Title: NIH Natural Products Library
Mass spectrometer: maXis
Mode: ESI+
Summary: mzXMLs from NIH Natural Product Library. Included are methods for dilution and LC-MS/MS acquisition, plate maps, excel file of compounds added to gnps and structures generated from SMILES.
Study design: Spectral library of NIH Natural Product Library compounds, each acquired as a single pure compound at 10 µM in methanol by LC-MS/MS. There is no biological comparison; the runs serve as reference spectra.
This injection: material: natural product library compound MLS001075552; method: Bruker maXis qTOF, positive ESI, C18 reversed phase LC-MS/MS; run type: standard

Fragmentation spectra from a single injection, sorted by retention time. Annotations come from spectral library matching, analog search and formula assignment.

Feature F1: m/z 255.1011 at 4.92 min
95.0470; 7.9%
107.0487; 10.8% C7H7O+
118.0394; 8.8%
119.0486; 99.7% C8H7O+
120.0527; 13.3%
135.0438; 100.0% C8H7O2+
136.0472; 15.1%
147.0432; 73.1% C9H7O2+
148.0460; 14.4%
161.0578; 8.3%
165.0719; 5.1% C13H9+ (C3H6O3 lost)
194.0739; 6.2%
237.0825; 6.2%
255.1012; 10.0% C16H15O3+ (precursor)
Annotation: The ion is C16H15O3+. Estimated probability 1.00.

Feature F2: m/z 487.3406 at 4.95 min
119.0846; 44.8% C9H11+
131.0863; 44.2% C10H11+
133.1013; 51.4% C10H13+
145.0994; 55.8%
159.1154; 58.3% C12H15+
161.1318; 47.1% C12H17+
185.1331; 44.2% C14H17+
187.1489; 82.4% C14H19+
189.1622; 50.4% C14H21+
201.1630; 73.1% C15H21+
203.1426; 100.0% C14H19O+
205.1580; 48.9% C14H21O+
229.1574; 37.3% C16H21O+
231.1780; 37.3%
Annotation: The ion is C30H47O5+. Estimated probability 0.97.

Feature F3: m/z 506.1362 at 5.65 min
125.0148; 8.1% C7H6Cl+ chlorobenzyl
130.0658; 28.8% C9H8N+
131.0734; 22.5%
154.0415; 19.7% C8H9ClN+
161.0604; 8.1% C10H9O2+
166.0422; 70.3% C9H9ClN+
168.0384; 23.3%
178.0796; 13.0%
189.0553; 100.0% C11H9O3+
190.0598; 17.3%
193.1019; 15.3% C15H13+
221.0967; 20.0%
222.1001; 11.6% C8H16NO6+
279.1024; 26.0%
Annotation: C28H24ClNO6, [M+H]+, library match (level 2). SMILES O=C(COc1ccc2c(C)c(Cc3ccccc3)c(=O)oc2c1)NC(Cc1ccc(Cl)cc1)C(=O)O. Compound class: Organic acids and derivatives > Carboxylic acids and derivatives.

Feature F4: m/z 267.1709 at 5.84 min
98.9849; 100.0% H4O4P+
133.0458; 11.9%
166.9321; 8.3%
182.0971; 8.1%
249.0943; 7.4%
252.2518; 4.8%
Annotation: The ion is C12H28O4P+. Class: Organic phosphoric acids and derivatives. Estimated probability 0.97.
Candidates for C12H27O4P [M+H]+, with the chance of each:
- Tributyl phosphate, CCCCOP(=O)(OCCCC)OCCCC 20%
- Triisobutyl phosphate, CC(C)COP(=O)(OCC(C)C)OCC(C)C 5%
- other 75%

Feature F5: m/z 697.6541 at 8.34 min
119.0341; 7.1%
157.1035; 6.8% C12H13+
190.9981; 7.3%
232.0986; 7.8%
283.8499; 7.3%
298.9027; 7.3%
311.2949; 20.5% C20H39O2+
312.2971; 18.0%
360.3238; 100.0%
361.1697; 10.3%
361.3214; 25.6%
362.3326; 7.7%
694.4824; 13.2%
695.5812; 7.0%
Annotation: The ion is C44H86N2NaO2+. This ion alone may not settle the call. Estimated probability 0.93.
